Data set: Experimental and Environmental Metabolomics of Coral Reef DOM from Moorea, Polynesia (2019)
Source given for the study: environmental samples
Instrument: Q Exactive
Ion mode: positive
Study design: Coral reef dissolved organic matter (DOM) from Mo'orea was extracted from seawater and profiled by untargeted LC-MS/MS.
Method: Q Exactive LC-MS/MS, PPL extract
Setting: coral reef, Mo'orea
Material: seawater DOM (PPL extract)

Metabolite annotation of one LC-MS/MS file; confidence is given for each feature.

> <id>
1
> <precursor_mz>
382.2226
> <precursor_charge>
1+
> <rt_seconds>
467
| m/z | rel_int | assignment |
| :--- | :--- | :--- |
| 81.070 | 146 | C6H9+ |
| 111.044 | 144 | C6H7O2+ |
| 115.075 | 270 | C6H11O2+ |
| 168.139 | 391 | C10H18NO+ |
| 170.154 | 243 | C10H20NO+ |
| 173.096 | 157 | C12H13O+ |
| 198.149 | 485 | C11H20NO2+ (loss of C9H12O4) |
| 219.102 | 145 | C13H15O3+ (loss of C7H17NO3) |
| 259.170 | 162 | C17H23O2+ (loss of C3H9NO4) |
| 273.185 | 178 | C18H25O2+ (loss of C2H7NO4) |
| 283.170 | 236 | C19H23O2+ (loss of CH9NO4) |
| 287.164 | 235 | C18H23O3+ (loss of C2H9NO3) |
| 301.180 | 472 | C19H25O3+ (loss of CH7NO3) |
| 305.175 | 204 | C18H25O4+ (loss of C2H7NO2) |
| 319.154 | 231 | C18H23O5+ (loss of C2H9NO) |
| 319.191 | 399 | C19H27O4+ (loss of CH5NO2) |
| 329.175 | 514 | C20H25O4+ (loss of 2 H2O + NH3) |
| 333.170 | 163 | C19H25O5+ (loss of CH7NO) |
| 347.148 | 310 |  |
| 347.186 | 999 | C20H27O5+ (loss of H2O + NH3) |
| 365.158 | 364 |  |
| 365.197 | 820 | C20H29O6+ (loss of NH3) |
Call: Ion formula C20H32NO6+; adduct and structure open.

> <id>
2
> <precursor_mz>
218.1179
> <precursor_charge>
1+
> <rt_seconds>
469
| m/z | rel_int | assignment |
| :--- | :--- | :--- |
| 97.065 | 63 | C6H9O+ (loss of C7H7NO) |
| 125.060 | 167 | C7H9O2+ (loss of C6H7N) |
| 143.073 | 49 |  |
| 144.081 | 21 |  |
| 146.060 | 859 | C9H8NO+ (loss of C4H8O) |
| 158.096 | 368 | C11H12N+ (loss of C2H4O2) |
| 168.081 | 78 | C12H10N+ (loss of CH6O2) |
| 186.091 | 999 | C12H12NO+ (loss of CH4O) |
| 200.107 | 112 | C13H14NO+ (loss of H2O) |
| 218.118 | 433 | precursor |
Call: C13H16NO2+; most likely C13H15NO2 as [M+H]+. No structure assigned.

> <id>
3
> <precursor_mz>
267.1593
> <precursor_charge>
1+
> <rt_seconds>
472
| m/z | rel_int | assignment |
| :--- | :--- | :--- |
| 75.100 | 359 |  |
| 93.070 | 233 | C7H9+ (loss of C8H14O4) |
| 95.086 | 193 | C7H11+ (loss of C8H12O4) |
| 97.065 | 358 | C6H9O+ (loss of C9H14O3) |
| 109.065 | 181 | C7H9O+ (loss of C8H14O3) |
| 119.086 | 167 | C9H11+ (loss of C6H12O4) |
| 121.101 | 176 | C9H13+ (loss of C6H10O4) |
| 123.081 | 235 | C8H11O+ (loss of C7H12O3) |
| 133.101 | 180 | C10H13+ (loss of C5H10O4) |
| 147.117 | 193 | C11H15+ (loss of C4H8O4) |
| 151.075 | 191 | C9H11O2+ (loss of C6H12O2) |
| 161.132 | 176 | C12H17+ (loss of C3H6O4) |
| 175.112 | 171 | C12H15O+ (loss of C3H8O3) |
| 189.127 | 281 | C13H17O+ (loss of C2H6O3) |
| 193.123 | 343 | C12H17O2+ (loss of C3H6O2) |
| 207.138 | 999 | C13H19O2+ (loss of C2H4O2) |
| 217.123 | 460 | C14H17O2+ (loss of CH6O2) |
| 221.153 | 189 | C14H21O2+ (loss of CH2O2) |
| 231.138 | 233 | C15H19O2+ (loss of 2 H2O) |
| 235.133 | 882 | C14H19O3+ (loss of CH4O) |
| 249.149 | 326 | C15H21O3+ (loss of H2O) |
| 267.160 | 875 | precursor |
Call: Ion formula C15H23O4+; adduct and structure open.

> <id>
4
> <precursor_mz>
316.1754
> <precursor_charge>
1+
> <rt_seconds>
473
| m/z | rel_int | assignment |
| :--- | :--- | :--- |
| 87.044 | 101 | C4H7O2+ |
| 93.070 | 56 | C7H9+ |
| 117.055 | 999 | C5H9O3+ (loss of C10H17NO3) |
| 121.065 | 284 | C8H9O+ (loss of C7H17NO5) |
| 133.065 | 22 |  |
| 135.081 | 46 | C9H11O+ (loss of C6H15NO5) |
| 165.091 | 131 | C10H13O2+ (loss of C5H13NO4) |
| 221.117 | 28 |  |
| 299.150 | 41 | C15H23O6+ (loss of NH3) |
Call: C15H26NO6+; most likely C15H22O6 as [M+NH4]+. No structure assigned.
Possible structures for C15H22O6 [M+NH4]+ (probability): methyl 2-[2-[2-(2-phenoxyethoxy)ethoxy]ethoxy]acetate, COC(=O)COCCOCCOCCOc1ccccc1 (0.43) | other (0.57)

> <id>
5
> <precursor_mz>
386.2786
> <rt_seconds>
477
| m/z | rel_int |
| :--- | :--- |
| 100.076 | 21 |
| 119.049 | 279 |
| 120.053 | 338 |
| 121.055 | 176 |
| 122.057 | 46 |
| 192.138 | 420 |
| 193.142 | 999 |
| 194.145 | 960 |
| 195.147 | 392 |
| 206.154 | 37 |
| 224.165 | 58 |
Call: Unassigned.

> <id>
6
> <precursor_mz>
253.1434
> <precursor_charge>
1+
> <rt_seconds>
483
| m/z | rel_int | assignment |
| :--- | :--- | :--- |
| 85.065 | 442 | C5H9O+ (loss of C9H12O3) |
| 107.086 | 154 | C8H11+ (loss of C6H10O4) |
| 109.065 | 158 | C7H9O+ (loss of C7H12O3) |
| 111.081 | 89 | C7H11O+ (loss of C7H10O3) |
| 113.060 | 181 | C6H9O2+ (loss of C8H12O2) |
| 119.086 | 106 | C9H11+ (loss of C5H10O4) |
| 121.101 | 90 | C9H13+ (loss of C5H8O4) |
| 127.075 | 183 | C7H11O2+ (loss of C7H10O2) |
| 133.101 | 110 | C10H13+ (loss of C4H8O4) |
| 147.117 | 85 | C11H15+ (loss of C3H6O4) |
| 151.076 | 134 | C9H11O2+ (loss of C5H10O2) |
| 159.117 | 197 | C12H15+ (loss of C2H6O4) |
| 173.133 | 114 | C13H17+ (loss of CH4O4) |
| 179.070 | 256 | C10H11O3+ (loss of C4H10O) |
| 197.081 | 605 | C10H13O4+ (loss of C4H8) |
| 199.148 | 92 |  |
| 207.138 | 999 | C13H19O2+ (loss of CH2O2) |
| 209.154 | 99 | C13H21O2+ (loss of CO2) |
| 217.159 | 102 |  |
| 235.133 | 104 | C14H19O3+ (loss of H2O) |
| 235.169 | 90 |  |
| 253.142 | 627 | precursor |
Call: C14H21O4+; most likely C14H20O4 as [M+H]+. No structure assigned.

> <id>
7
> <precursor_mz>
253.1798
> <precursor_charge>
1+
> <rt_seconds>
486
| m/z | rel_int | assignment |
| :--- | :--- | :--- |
| 81.070 | 168 | C6H9+ (loss of C9H16O3) |
| 85.065 | 401 | C5H9O+ (loss of C10H16O2) |
| 93.070 | 139 | C7H9+ (loss of C8H16O3) |
| 95.086 | 213 | C7H11+ (loss of C8H14O3) |
| 105.070 | 188 | C8H9+ (loss of C7H16O3) |
| 107.086 | 244 | C8H11+ (loss of C7H14O3) |
| 119.086 | 379 | C9H11+ (loss of C6H14O3) |
| 121.101 | 232 | C9H13+ (loss of C6H12O3) |
| 131.086 | 137 | C10H11+ (loss of C5H14O3) |
| 133.101 | 348 | C10H13+ (loss of C5H12O3) |
| 143.086 | 231 |  |
| 147.117 | 328 | C11H15+ (loss of C4H10O3) |
| 157.101 | 390 | C12H13+ (loss of C3H12O3) |
| 159.117 | 999 | C12H15+ (loss of C3H10O3) |
| 161.096 | 218 |  |
| 173.133 | 795 | C13H17+ (loss of C2H8O3) |
| 177.127 | 169 | C12H17O+ (loss of C3H8O2) |
| 187.148 | 171 | C14H19+ (loss of CH6O3) |
| 199.148 | 492 | C15H19+ (loss of 3 H2O) |
| 207.138 | 184 | C13H19O2+ (loss of C2H6O) |
| 217.159 | 427 | C15H21O+ (loss of 2 H2O) |
| 235.169 | 279 | C15H23O2+ (loss of H2O) |
Call: C15H25O3+; most likely C15H24O3 as [M+H]+. No structure assigned.

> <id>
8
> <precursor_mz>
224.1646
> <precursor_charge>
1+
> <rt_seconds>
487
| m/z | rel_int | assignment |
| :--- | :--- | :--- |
| 107.086 | 14 |  |
| 136.076 | 22 |  |
| 148.075 | 15 |  |
| 150.091 | 29 | C9H12NO+ (loss of C4H10O) |
| 152.107 | 38 | C9H14NO+ (loss of C4H8O) |
| 163.099 | 35 |  |
| 164.061 | 15 |  |
| 164.107 | 221 | C10H14NO+ (loss of C3H8O) |
| 178.123 | 50 | C11H16NO+ (loss of C2H6O) |
| 178.159 | 14 |  |
| 180.139 | 17 |  |
| 182.154 | 27 | C11H20NO+ (loss of C2H2O) |
| 206.154 | 664 | C13H20NO+ (loss of H2O) |
| 224.165 | 999 | precursor |
Call: Ion formula C13H22NO2+; adduct and structure open.

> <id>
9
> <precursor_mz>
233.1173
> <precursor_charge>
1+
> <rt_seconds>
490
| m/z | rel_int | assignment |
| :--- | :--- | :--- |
| 81.070 | 47 | C6H9+ (loss of C8H8O3) |
| 107.086 | 41 | C8H11+ (loss of C6H6O3) |
| 109.065 | 44 | C7H9O+ (loss of C7H8O2) |
| 109.101 | 46 | C8H13+ (loss of C6H4O3) |
| 110.105 | 70 |  |
| 119.049 | 478 | C8H7O+ (loss of C6H10O2) |
| 121.028 | 185 | C7H5O2+ (loss of C7H12O) |
| 123.117 | 85 |  |
| 124.120 | 206 |  |
| 145.101 | 65 | C11H13+ (loss of C3H4O3) |
| 149.060 | 999 | C9H9O2+ (loss of C5H8O) |
| 152.115 | 73 |  |
| 159.117 | 39 |  |
| 173.096 | 97 | C12H13O+ (loss of C2H4O2) |
| 173.133 | 41 |  |
| 177.091 | 41 | C11H13O2+ (loss of C3H4O) |
| 184.142 | 39 |  |
| 192.138 | 863 |  |
| 205.122 | 649 | C13H17O2+ (loss of CO) |
| 215.107 | 73 | C14H15O2+ (loss of H2O) |
| 215.143 | 67 |  |
| 233.117 | 251 | precursor |
Call: Ion formula C14H17O3+; adduct and structure open.

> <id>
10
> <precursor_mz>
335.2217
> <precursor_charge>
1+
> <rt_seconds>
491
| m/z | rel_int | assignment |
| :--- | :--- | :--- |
| 81.070 | 179 | C6H9+ |
| 95.086 | 274 | C7H11+ |
| 109.101 | 139 | C8H13+ |
| 119.086 | 175 | C9H11+ |
| 133.101 | 158 | C10H13+ |
| 157.101 | 127 | C12H13+ (loss of C8H18O4) |
| 159.117 | 208 | C12H15+ (loss of C8H16O4) |
| 167.070 | 190 | C9H11O3+ (loss of C11H20O) |
| 171.117 | 212 | C13H15+ (loss of C7H16O4) |
| 173.133 | 358 | C13H17+ (loss of C7H14O4) |
| 185.133 | 139 | C14H17+ (loss of C6H14O4) |
| 199.148 | 177 | C15H19+ (loss of C5H12O4) |
| 205.122 | 318 | C13H17O2+ (loss of C7H14O2) |
| 217.123 | 252 | C14H17O2+ (loss of C6H14O2) |
| 219.138 | 327 | C14H19O2+ (loss of C6H12O2) |
| 243.138 | 420 |  |
| 253.195 | 132 | C19H25+ (loss of CH6O4) |
| 281.190 | 191 | C20H25O+ (loss of 3 H2O) |
| 299.201 | 476 | C20H27O2+ (loss of 2 H2O) |
| 305.211 | 543 | C19H29O3+ (loss of CH2O) |
| 317.211 | 999 | C20H29O3+ (loss of H2O) |
| 335.222 | 550 | precursor |
Call: C20H31O4+; most likely C20H30O4 as [M+H]+. No structure assigned.

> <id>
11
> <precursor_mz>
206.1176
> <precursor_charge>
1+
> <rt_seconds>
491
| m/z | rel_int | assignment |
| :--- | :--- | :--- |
| 100.076 | 189 | C5H10NO+ (loss of C7H6O) |
| 107.049 | 7 |  |
| 107.086 | 6 |  |
| 109.065 | 17 | C7H9O+ (loss of C5H7NO) |
| 133.028 | 26 | C8H5O2+ (loss of C4H11N) |
| 133.065 | 18 | C9H9O+ (loss of C3H7NO) |
| 134.060 | 179 | C8H8NO+ (loss of C4H8O) |
| 135.044 | 70 | C8H7O2+ (loss of C4H9N) |
| 135.080 | 78 | C9H11O+ (loss of C3H5NO) |
| 153.054 | 7 |  |
| 162.091 | 195 | C10H12NO+ (loss of C2H4O) |
| 164.106 | 5 |  |
| 206.118 | 999 | precursor |
Call: Ion formula C12H16NO2+; adduct and structure open. Possibly formed in the source.

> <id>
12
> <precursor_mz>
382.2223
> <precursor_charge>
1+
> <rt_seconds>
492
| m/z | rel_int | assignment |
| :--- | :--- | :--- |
| 81.070 | 53 | C6H9+ |
| 89.060 | 149 | C4H9O2+ |
| 107.086 | 56 | C8H11+ |
| 115.076 | 63 | C6H11O2+ |
| 125.060 | 82 | C7H9O2+ |
| 133.086 | 51 | C6H13O3+ |
| 139.075 | 86 | C8H11O2+ |
| 147.117 | 94 | C11H15+ |
| 161.133 | 51 | C12H17+ |
| 177.112 | 59 | C8H17O4+ |
| 195.138 | 84 | C12H19O2+ (loss of C8H13NO4) |
| 197.154 | 237 | C12H21O2+ (loss of C8H11NO4) |
| 217.123 | 80 | C14H17O2+ (loss of C6H15NO4) |
| 255.175 | 67 | C18H23O+ (loss of C2H9NO5) |
| 273.185 | 181 | C18H25O2+ (loss of C2H7NO4) |
| 283.169 | 99 | C19H23O2+ (loss of CH9NO4) |
| 291.195 | 163 | C18H27O3+ (loss of C2H5NO3) |
| 301.180 | 277 | C19H25O3+ (loss of CH7NO3) |
| 319.190 | 205 | C19H27O4+ (loss of CH5NO2) |
| 329.175 | 117 | C20H25O4+ (loss of 2 H2O + NH3) |
| 347.186 | 999 | C20H27O5+ (loss of H2O + NH3) |
| 365.197 | 520 | C20H29O6+ (loss of NH3) |
Call: C20H32NO6+; most likely C20H28O6 as [M+NH4]+. No structure assigned.

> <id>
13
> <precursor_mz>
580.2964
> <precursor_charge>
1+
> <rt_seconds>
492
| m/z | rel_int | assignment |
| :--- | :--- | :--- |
| 87.044 | 271 | C4H7O2+ |
| 89.060 | 59 | C4H9O2+ |
| 93.070 | 58 | C7H9+ |
| 95.049 | 53 | C6H7O+ |
| 105.055 | 69 | C4H9O3+ |
| 117.055 | 363 | C5H9O3+ |
| 121.065 | 271 | C8H9O+ |
| 155.070 | 999 | C8H11O3+ |
| 158.154 | 62 | C9H20NO+ |
| 165.091 | 122 | C10H13O2+ |
| 173.081 | 229 | C8H13O4+ |
| 191.091 | 122 | C8H15O5+ |
| 192.139 | 53 | C12H18NO+ |
| 209.116 | 44 |  |
| 231.138 | 46 | C15H19O2+ |
| 241.107 | 144 | C12H17O5+ |
| 259.118 | 390 | C12H19O6+ |
| 277.129 | 150 | C12H21O7+ |
| 345.155 | 223 | C16H25O8+ |
| 363.165 | 159 | C16H27O9+ |
| 449.201 | 67 | C20H33O11+ (loss of C6H13NO2) |
| 580.294 | 161 | precursor |
Call: Ion formula C26H46NO13+; adduct and structure open.

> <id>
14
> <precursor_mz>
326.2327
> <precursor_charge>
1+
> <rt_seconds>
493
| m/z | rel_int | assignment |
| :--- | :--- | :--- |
| 81.070 | 67 | C6H9+ |
| 83.049 | 28 |  |
| 83.086 | 25 |  |
| 93.070 | 86 | C7H9+ |
| 97.065 | 76 | C6H9O+ |
| 107.086 | 83 | C8H11+ |
| 109.101 | 39 |  |
| 111.044 | 74 | C6H7O2+ |
| 115.075 | 29 |  |
| 121.101 | 57 | C9H13+ |
| 129.055 | 33 |  |
| 149.133 | 739 | C11H17+ (loss of C7H15NO4) |
| 167.143 | 247 | C11H19O+ (loss of C7H13NO3) |
| 184.170 | 414 | C11H22NO+ (loss of C7H10O3) |
| 250.217 | 52 | C16H28NO+ (loss of C2H4O3) |
| 266.212 | 453 | C16H28NO2+ (loss of C2H4O2) |
| 276.196 | 48 | C17H26NO2+ (loss of CH6O2) |
| 291.159 | 27 |  |
| 294.207 | 999 | C17H28NO3+ (loss of CH4O) |
| 308.238 | 70 |  |
| 309.170 | 30 |  |
| 326.236 | 253 | precursor |
Call: Ion formula C18H32NO4+; adduct and structure open.

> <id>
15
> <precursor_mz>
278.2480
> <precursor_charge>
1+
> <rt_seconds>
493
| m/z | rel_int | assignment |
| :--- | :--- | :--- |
| 162.104 | 22 |  |
| 163.112 | 44 | C11H15O+ (loss of C7H17N) |
| 174.953 | 99 |  |
| 233.190 | 999 | C16H25O+ (loss of C2H7N) |
| 278.248 | 477 | precursor |
Call: Ion formula C18H32NO+; adduct and structure open. Likely class: Benzene and substituted derivatives.

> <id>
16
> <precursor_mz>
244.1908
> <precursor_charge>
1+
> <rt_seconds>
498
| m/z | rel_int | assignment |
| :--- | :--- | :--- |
| 83.049 | 23 |  |
| 85.065 | 59 | C5H9O+ (loss of C8H17NO2) |
| 85.101 | 48 | C6H13+ (loss of C7H13NO3) |
| 102.128 | 211 | C6H16N+ (loss of C7H10O3) |
| 111.044 | 59 | C6H7O2+ (loss of C7H19NO) |
| 115.076 | 32 |  |
| 129.055 | 35 |  |
| 133.101 | 30 |  |
| 144.138 | 173 | C8H18NO+ (loss of C5H8O2) |
| 163.148 | 20 |  |
| 166.159 | 23 |  |
| 173.133 | 30 |  |
| 184.170 | 805 | C11H22NO+ (loss of C2H4O2) |
| 191.143 | 31 |  |
| 209.154 | 109 | C13H21O2+ (loss of H2O + NH3) |
| 212.165 | 999 | C12H22NO2+ (loss of CH4O) |
| 226.180 | 42 | C13H24NO2+ (loss of H2O) |
| 227.165 | 57 | C13H23O3+ (loss of NH3) |
Call: Ion formula C13H26NO3+; adduct and structure open.

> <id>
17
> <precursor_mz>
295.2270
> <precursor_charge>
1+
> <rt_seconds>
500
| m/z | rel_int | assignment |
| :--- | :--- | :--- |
| 79.054 | 168 | C6H7+ |
| 81.070 | 207 | C6H9+ |
| 91.054 | 128 | C7H7+ |
| 93.070 | 209 | C7H9+ |
| 95.086 | 169 | C7H11+ |
| 97.065 | 109 | C6H9O+ (loss of C12H22O2) |
| 97.101 | 114 | C7H13+ (loss of C11H18O3) |
| 105.070 | 266 | C8H9+ (loss of C10H22O3) |
| 107.086 | 556 | C8H11+ (loss of C10H20O3) |
| 109.065 | 244 | C7H9O+ (loss of C11H22O2) |
| 109.101 | 155 | C8H13+ (loss of C10H18O3) |
| 119.086 | 134 | C9H11+ (loss of C9H20O3) |
| 121.101 | 240 | C9H13+ (loss of C9H18O3) |
| 123.080 | 123 | C8H11O+ (loss of C10H20O2) |
| 125.096 | 159 | C8H13O+ (loss of C10H18O2) |
| 131.086 | 336 | C10H11+ (loss of C8H20O3) |
| 133.101 | 116 | C10H13+ (loss of C8H18O3) |
| 149.096 | 361 | C10H13O+ (loss of C8H18O2) |
| 167.107 | 138 | C10H15O2+ (loss of C8H16O) |
| 189.113 | 115 |  |
| 277.217 | 311 | C18H29O2+ (loss of H2O) |
| 295.227 | 999 | precursor |
Call: Ion formula C18H31O3+; adduct and structure open.

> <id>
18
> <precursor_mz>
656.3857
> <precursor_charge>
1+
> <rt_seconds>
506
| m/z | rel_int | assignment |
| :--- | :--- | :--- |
| 81.070 | 47 | C6H9+ |
| 87.044 | 43 | C4H7O2+ |
| 89.060 | 278 | C4H9O2+ |
| 99.044 | 999 | C5H7O2+ |
| 99.080 | 62 | C6H11O+ |
| 133.086 | 110 | C6H13O3+ |
| 143.070 | 31 |  |
| 177.112 | 76 | C8H17O4+ |
| 231.123 | 22 |  |
| 347.207 | 63 | C17H31O7+ |
| 445.244 | 61 |  |
Call: C30H58NO14+; most likely C30H54O14 as [M+NH4]+. No structure assigned.

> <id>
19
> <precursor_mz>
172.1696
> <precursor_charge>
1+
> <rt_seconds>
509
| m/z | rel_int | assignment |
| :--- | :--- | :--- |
| 109.101 | 6 |  |
| 116.107 | 195 | C6H14NO+ (loss of C4H8) |
| 130.159 | 187 | C8H20N+ (loss of C2H2O) |
| 172.170 | 999 | precursor |
Call: C10H22NO+; most likely C10H21NO as [M+H]+. No structure assigned.
Possible structures for C10H21NO [M+H]+ (probability): N,N-Dibutylacetamide, CCCCN(CCCC)C(C)=O (0.17) | other (0.83)

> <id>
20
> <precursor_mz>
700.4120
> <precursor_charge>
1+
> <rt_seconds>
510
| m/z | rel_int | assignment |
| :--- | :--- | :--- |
| 81.070 | 33 |  |
| 87.044 | 36 |  |
| 89.060 | 183 | C4H9O2+ |
| 99.044 | 999 | C5H7O2+ |
| 99.081 | 51 | C6H11O+ |
| 133.086 | 152 | C6H13O3+ |
| 143.070 | 39 |  |
| 177.112 | 28 |  |
| 231.123 | 24 |  |
| 391.233 | 26 |  |
| 445.244 | 38 |  |
Call: C32H62NO15+; most likely C32H58O15 as [M+NH4]+. No structure assigned.
